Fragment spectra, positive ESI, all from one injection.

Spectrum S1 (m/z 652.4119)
peak 89.0599 / 100 (C4H9O2+)
peak 133.0862 / 54 (C6H13O3+)
peak 177.1124 / 15 (C8H17O4+)
peak 87.0443 / 13 (C4H7O2+)
peak 131.0706 / 4 (C6H11O3+)
peak 73.0652 / 2 (C4H9O+)
Which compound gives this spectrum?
[M+NH4]+ of C28H58O15. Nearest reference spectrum HO-PEG14-OH, OCCOCCOCCOCCOCCOCCOCCOCCOCCOCCOCCOCCOCCOCCO; the fit is partial, so an isomer is as likely. RT 3.1 min.

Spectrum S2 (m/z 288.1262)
peak 242.1212 / 100 (C12H20NO2S+)
peak 288.1266 / 46 (precursor)
peak 201.0940 / 20 (C10H17O2S+)
peak 95.0855 / 10 (C7H11+)
peak 228.1061 / 7 (C11H18NO2S+)
peak 114.0375 / 4 (C5H8NS+)
peak 132.0113 / 4 (C4H6NO2S+)
peak 81.0701 / 4
peak 87.0263 / 3
peak 79.0544 / 3
peak 153.0738 / 3
peak 67.0547 / 3
peak 243.1241 / 2
peak 137.0957 / 2
peak 159.1169 / 2
peak 161.0589 / 2
peak 187.0776 / 2
peak 90.9768 / 2
peak 93.0701 / 2
peak 159.0809 / 2
peak 80.0501 / 2
peak 187.1099 / 2
What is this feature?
The ion is C13H22NO4S+. Class: Carboxylic acids and derivatives. (p = 0.91). RT 3.1 min.

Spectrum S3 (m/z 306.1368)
peak 306.1370 / 100 (precursor)
peak 201.0945 / 91 (C10H17O2S+)
peak 288.1263 / 86 (C13H22NO4S+)
peak 180.1022 / 79 (C10H14NO2+)
peak 228.1058 / 50 (C11H18NO2S+)
peak 146.0272 / 49 (C5H8NO2S+)
peak 95.0857 / 39 (C7H11+)
peak 242.1212 / 33 (C12H20NO2S+)
peak 172.0427 / 27 (C7H10NO2S+)
peak 166.0865 / 27 (C9H12NO2+)
peak 87.0266 / 22 (C4H7S+)
peak 181.1055 / 16
peak 138.0920 / 16 (C8H12NO+)
peak 124.0761 / 14 (C7H10NO+)
peak 260.1314 / 14 (C12H22NO3S+)
peak 245.1653 / 11
peak 81.0702 / 10 (C6H9+)
peak 164.0709 / 8 (C9H10NO2+)
peak 107.0859 / 8 (C8H11+)
peak 67.0546 / 8 (C5H7+)
peak 289.1286 / 8
peak 93.0702 / 5 (C7H9+)
Identity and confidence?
C13H24NO5S+; most likely C13H23NO5S as [M+H]+. No structure assigned. Class: Carboxylic acids and derivatives. (p = 0.96). RT 3.2 min.

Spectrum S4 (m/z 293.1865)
peak 168.1023 / 100 (C9H14NO2+)
peak 108.0809 / 34 (C7H10N+)
peak 150.0916 / 16 (C9H12NO+)
peak 211.1122 / 11 (C15H15O+)
peak 293.1844 / 7 (precursor)
peak 126.0918 / 7 (C7H12NO+)
peak 95.0493 / 5 (C6H7O+)
peak 83.0858 / 4 (C6H11+)
peak 275.1758 / 4 (C16H23N2O2+)
peak 169.1044 / 4
peak 237.1277 / 3
peak 183.1168 / 3
peak 55.0548 / 2
Which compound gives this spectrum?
The ion is C16H25N2O3+. (p = 0.98). RT 3.2 min.

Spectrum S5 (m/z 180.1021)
peak 180.1022 / 100 (precursor)
peak 138.0916 / 14 (C8H12NO+)
peak 120.0810 / 13 (C8H10N+)
peak 56.9654 / 13
peak 121.0889 / 7 (C8H11N+•)
peak 116.9723 / 6
peak 97.9914 / 5
peak 161.0964 / 5
peak 116.0021 / 5
peak 162.0906 / 5
peak 136.1125 / 4 (C9H14N+)
peak 133.1015 / 4
peak 113.9640 / 4
peak 121.1014 / 4 (C9H13+)
peak 119.0855 / 3 (C9H11+)
peak 91.0544 / 3 (C7H7+)
peak 105.0702 / 3 (C8H9+)
peak 72.9376 / 3
peak 110.0967 / 2 (C7H12N+)
peak 135.0808 / 2 (C9H11O+)
peak 131.9743 / 2
peak 139.9881 / 2
Annotation?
The ion is C10H14NO2+. (p = 0.99). RT 3.2 min.

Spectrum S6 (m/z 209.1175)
peak 191.1067 / 100 (C12H15O2+)
peak 173.0964 / 61 (C12H13O+)
peak 84.9600 / 48
peak 209.1175 / 42 (precursor)
peak 145.1013 / 39 (C11H13+)
peak 163.1120 / 38 (C11H15O+)
peak 177.0547 / 30
peak 111.0444 / 29 (C6H7O2+)
peak 107.0493 / 26 (C7H7O+)
peak 149.0966 / 26 (C10H13O+)
peak 55.0184 / 25 (C3H3O+)
peak 131.0857 / 25 (C10H11+)
peak 167.0706 / 24 (C9H11O3+)
peak 95.0493 / 23 (C6H7O+)
peak 155.0860 / 23 (C12H11+)
peak 93.0701 / 19 (C7H9+)
peak 149.0603 / 19 (C9H9O2+)
peak 67.0547 / 18 (C5H7+)
peak 105.0701 / 18 (C8H9+)
peak 107.0858 / 17 (C8H11+)
peak 91.0546 / 16 (C7H7+)
peak 81.0703 / 16 (C6H9+)
Which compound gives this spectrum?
The ion is C12H17O3+. (p = 1.00). RT 3.2 min.

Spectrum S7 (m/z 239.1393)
peak 126.0915 / 100 (C7H12NO+)
peak 83.0858 / 72 (C6H11+)
peak 193.0860 / 63 (C11H13O3+)
peak 55.0549 / 30 (C4H7+)
peak 107.0490 / 28 (C7H7O+)
peak 151.0756 / 14 (C9H11O2+)
peak 145.0652 / 14 (C10H9O+)
peak 135.0803 / 13 (C9H11O+)
peak 95.0858 / 12 (C7H11+)
peak 81.0703 / 10 (C6H9+)
peak 221.1537 / 10
peak 131.0497 / 9 (C9H7O+)
peak 221.0963 / 9
peak 221.1304 / 5
peak 211.1119 / 4
peak 91.0542 / 4 (C7H7+)
peak 95.0494 / 4 (C6H7O+)
peak 133.1012 / 4 (C10H13+)
peak 107.0857 / 4
peak 179.1063 / 4
peak 133.0647 / 4
peak 146.0724 / 4
Which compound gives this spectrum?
C12H19N2O3+; most likely C12H18N2O3 as [M+H]+. No structure assigned. (p = 0.86). RT 3.2 min.

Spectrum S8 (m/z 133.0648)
peak 133.0650 / 100 (precursor)
peak 105.0701 / 47 (C8H9+)
peak 91.0544 / 9 (C7H7+)
peak 79.0545 / 2 (C6H7+)
peak 106.0734 / 2
peak 86.0968 / 2
peak 103.0543 / 2
peak 72.9376 / 1
peak 115.0542 / 1
Best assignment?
The ion is C9H9O+. (p = 1.00). RT 3.2 min.

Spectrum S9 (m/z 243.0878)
peak 243.0878 / 100 (precursor)
peak 172.0872 / 20 (C10H10N3+)
peak 216.0774 / 16 (C11H10N3O2+)
peak 200.0824 / 3 (C11H10N3O+)
peak 91.0543 / 2
peak 198.0662 / 2 (C11H8N3O+)
peak 81.0701 / 1
peak 190.0979 / 1
peak 183.1166 / 1
peak 197.1320 / 1
peak 215.1427 / 1
peak 218.0930 / 1
peak 174.1020 / 1
peak 55.0548 / 1
peak 225.1633 / 1
peak 197.0964 / 1
peak 133.1012 / 1
peak 129.0700 / 1
What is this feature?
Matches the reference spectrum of lumichrome. Formula C12H10N4O2, ion [M+H]+, structure Cc1cc2nc3nc(O)nc(O)c3nc2cc1C. Belongs to Pteridines and derivatives. RT 3.2 min.

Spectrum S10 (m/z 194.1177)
peak 194.1177 / 100 (precursor)
peak 135.0443 / 43 (C8H7O2+)
peak 138.1279 / 15 (C9H16N+)
peak 58.0657 / 15 (C3H8N+)
peak 166.1230 / 11 (C10H16NO+)
peak 124.1123 / 10 (C8H14N+)
peak 71.9522 / 8
peak 133.1012 / 8 (C10H13+)
peak 111.9684 / 8
peak 97.1015 / 8 (C7H13+)
peak 152.1069 / 7 (C9H14NO+)
peak 135.1166 / 7 (C10H15+)
peak 55.0549 / 6 (C4H7+)
peak 147.1166 / 6
peak 130.9891 / 5
peak 107.0856 / 5 (C8H11+)
peak 93.0700 / 5 (C7H9+)
peak 149.0963 / 5 (C10H13O+)
peak 98.0602 / 5 (C5H8NO+)
peak 135.0802 / 5 (C9H11O+)
peak 79.0544 / 4 (C6H7+)
peak 95.0855 / 4 (C7H11+)
What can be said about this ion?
The ion is C11H16NO2+. (p = 0.94). RT 3.3 min.

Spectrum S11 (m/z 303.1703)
peak 180.1022 / 100 (C10H14NO2+)
peak 166.0865 / 18 (C9H12NO2+)
peak 138.0916 / 13 (C8H12NO+)
peak 245.1654 / 10 (C15H21N2O+)
peak 181.1056 / 10
peak 124.0758 / 7 (C7H10NO+)
peak 95.0857 / 5 (C7H11+)
peak 108.0809 / 5 (C7H10N+)
peak 168.1024 / 3
peak 120.0808 / 3
What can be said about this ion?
Best ion formula, uncertain: C17H23N2O3+. (p = 0.53). RT 3.3 min.

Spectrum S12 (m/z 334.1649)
peak 281.1172 / 100 (C18H17O3+)
peak 133.0649 / 54 (C9H9O+)
peak 107.0493 / 31 (C7H7O+)
peak 187.0755 / 24 (C12H11O2+)
peak 263.1071 / 18 (C18H15O2+)
peak 205.0861 / 14 (C12H13O3+)
peak 282.1210 / 11
peak 145.0652 / 10 (C10H9O+)
peak 239.1071 / 8 (C16H15O2+)
peak 161.0596 / 6 (C10H9O2+)
peak 159.0812 / 4
peak 179.0710 / 4
peak 315.1961 / 3
peak 134.0690 / 3
peak 269.1921 / 2
Best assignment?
C18H24NO5+; most likely C18H20O5 as [M+NH4]+. No structure assigned. (p = 0.98). RT 3.3 min.

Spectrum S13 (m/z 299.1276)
peak 281.1174 / 100 (C18H17O3+)
peak 263.1068 / 79 (C18H15O2+)
peak 107.0493 / 74 (C7H7O+)
peak 133.0651 / 40 (C9H9O+)
peak 187.0756 / 31 (C12H11O2+)
peak 145.0652 / 26 (C10H9O+)
peak 253.1951 / 21
peak 161.0601 / 17 (C10H9O2+)
peak 299.1314 / 12 (precursor)
peak 197.1332 / 10
peak 239.1070 / 10 (C16H15O2+)
peak 169.1021 / 10
peak 129.0371 / 10
peak 205.0864 / 10 (C12H13O3+)
peak 282.1211 / 8
peak 179.0704 / 8 (C10H11O3+)
peak 211.1483 / 8
peak 121.1014 / 7
peak 235.1127 / 7 (C17H15O+)
peak 159.0809 / 7 (C11H11O+)
peak 145.1009 / 7
peak 238.1728 / 6
Identity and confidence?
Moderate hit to Enterolactone, c1(CC2COC(=O)C2Cc2cccc(O)c2)cccc(O)c1; C18H18O4 as [M+H]+. The formula is firmer than the structure. Belongs to Lignans, neolignans and related compounds > Furanoid lignans. RT 3.3 min.

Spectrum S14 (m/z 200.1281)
peak 126.0916 / 100 (C7H12NO+)
peak 200.1285 / 40 (precursor)
peak 83.0858 / 21 (C6H11+)
peak 55.0549 / 7 (C4H7+)
peak 74.0968 / 3
peak 127.0950 / 3
peak 168.1020 / 2
Best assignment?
The ion is C10H18NO3+. (p = 1.00). RT 3.3 min.

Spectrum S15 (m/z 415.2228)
peak 220.1337 / 100 (C13H18NO2+)
peak 72.0812 / 87 (C4H10N+)
peak 250.1442 / 81 (C14H20NO3+)
peak 237.1603 / 70 (C13H21N2O2+)
peak 267.1706 / 60 (C14H23N2O3+)
peak 137.0599 / 41 (C8H9O2+)
peak 415.2237 / 37 (precursor)
peak 86.0967 / 37 (C5H12N+)
peak 107.0492 / 27 (C7H7O+)
peak 149.0601 / 13 (C9H9O2+)
peak 143.1183 / 12 (C7H15N2O+)
peak 179.0709 / 10 (C10H11O3+)
peak 89.0599 / 10
peak 171.1132 / 8 (C8H15N2O2+)
peak 251.1479 / 6
peak 221.1372 / 4
peak 89.1078 / 4
peak 268.1728 / 3
peak 267.1985 / 3
peak 245.1875 / 3
peak 238.1630 / 3
peak 219.1503 / 3
Which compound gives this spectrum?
C23H31N2O5+; most likely C23H30N2O5 as [M+H]+. No structure assigned. Class: Phenols. (p = 0.99). RT 3.3 min.
Possible structures for C23H30N2O5 [M+H]+ (probability): COc1cc(CCC(=O)NCCCCNC(=O)CCc2ccc(O)cc2)ccc1O (in silico) (0.21); none of these (0.79)

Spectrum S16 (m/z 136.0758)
peak 136.0760 / 100 (precursor)
peak 91.0544 / 14 (C7H7+)
peak 93.0701 / 12 (C7H9+)
peak 126.0553 / 6
peak 108.0812 / 6 (C7H10N+)
peak 81.0703 / 6 (C6H9+)
peak 79.0547 / 6 (C6H7+)
peak 67.0547 / 4 (C5H7+)
peak 81.0339 / 4 (C5H5O+)
peak 53.0393 / 4 (C4H5+)
peak 95.0856 / 3
peak 95.0494 / 3 (C6H7O+)
peak 109.0649 / 3 (C7H9O+)
peak 107.0859 / 3
peak 109.1013 / 2
peak 55.0184 / 2 (C3H3O+)
peak 119.0493 / 2 (C8H7O+)
peak 119.0858 / 1
peak 94.0732 / 1
peak 107.0493 / 1 (C7H7O+)
peak 69.0339 / 1 (C4H5O+)
peak 122.0367 / 1
What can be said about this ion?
The ion is C8H10NO+. (p = 1.00). RT 3.3 min.

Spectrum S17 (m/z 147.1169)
peak 147.1170 / 100 (precursor)
peak 105.0700 / 71 (C8H9+)
peak 119.0857 / 71 (C9H11+)
peak 91.0544 / 41 (C7H7+)
peak 67.0547 / 9 (C5H7+)
peak 79.0545 / 8 (C6H7+)
peak 81.0702 / 7 (C6H9+)
peak 69.0703 / 5 (C5H9+)
peak 93.0700 / 5 (C7H9+)
peak 145.1014 / 3
peak 120.0890 / 3
peak 106.0732 / 3
peak 55.0548 / 3
peak 117.0701 / 2
peak 92.0577 / 1
peak 123.9645 / 1
What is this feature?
The ion is C11H15+. Possibly formed in the source. (p = 1.00). RT 3.4 min.

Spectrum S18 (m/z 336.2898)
peak 336.2899 / 100 (precursor)
peak 91.0544 / 35 (C7H7+)
peak 244.2276 / 14 (C14H30NO2+)
peak 58.0657 / 9 (C3H8N+)
peak 226.2168 / 5 (C14H28NO+)
peak 318.1319 / 5
peak 228.2326 / 5 (C14H30NO+)
peak 164.0708 / 3
peak 182.0817 / 2
peak 319.1511 / 2
peak 236.1258 / 2
peak 210.2214 / 2 (C14H28N+)
peak 95.0856 / 1
peak 81.0701 / 1
peak 72.0809 / 1
peak 211.1150 / 1
peak 92.0575 / 1
peak 97.0648 / 1
peak 301.1451 / 1
peak 314.0835 / 1
peak 247.1334 / 1
peak 301.1787 / 1
What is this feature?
C21H38NO2+; most likely C21H38NO2 as [M]+. No structure assigned. Class: Benzene and substituted derivatives. (p = 0.91). RT 3.4 min.
Possible structures for C21H38NO2 [M]+ (probability): C[N+](C)(CCCCCCCCCCC(O)CO)Cc1ccccc1 (in silico) (0.18); none of these (0.82)

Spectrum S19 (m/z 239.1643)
peak 221.1541 / 100 (C14H21O2+)
peak 119.0857 / 73 (C9H11+)
peak 67.0547 / 67 (C5H7+)
peak 109.1015 / 59 (C8H13+)
peak 193.1589 / 54 (C13H21O+)
peak 239.1645 / 54 (precursor)
peak 123.0807 / 51 (C8H11O+)
peak 95.0857 / 51 (C7H11+)
peak 175.1484 / 49 (C13H19+)
peak 180.1384 / 48
peak 113.0599 / 40 (C6H9O2+)
peak 87.0443 / 39 (C4H7O2+)
peak 105.0701 / 39 (C8H9+)
peak 177.1274 / 35 (C12H17O+)
peak 81.0702 / 34 (C6H9+)
peak 69.0703 / 33 (C5H9+)
peak 161.1327 / 32 (C12H17+)
peak 107.0860 / 30 (C8H11+)
peak 203.1436 / 29 (C14H19O+)
peak 71.0859 / 29 (C5H11+)
peak 137.0963 / 28 (C9H13O+)
peak 133.1014 / 28 (C10H13+)
Identity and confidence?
The ion is C14H23O3+. (p = 1.00). RT 3.4 min.

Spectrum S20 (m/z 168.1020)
peak 108.0810 / 100 (C7H10N+)
peak 168.1022 / 18 (precursor)
peak 84.9600 / 14
peak 150.0917 / 6 (C9H12NO+)
peak 109.0843 / 4
peak 55.0184 / 2
peak 102.9703 / 2
Identity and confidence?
The ion is C9H14NO2+. (p = 1.00). RT 3.4 min.

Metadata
Source: Rattus norvegicus
Mass spectrometer: Q Exactive
Preparation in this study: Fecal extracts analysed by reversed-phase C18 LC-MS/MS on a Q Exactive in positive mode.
Run details: treatment: prebiotic diet; setting: chronic disruption of rhythms; material: feces
Study: ONR Primary - Rat - fecal
MassIVE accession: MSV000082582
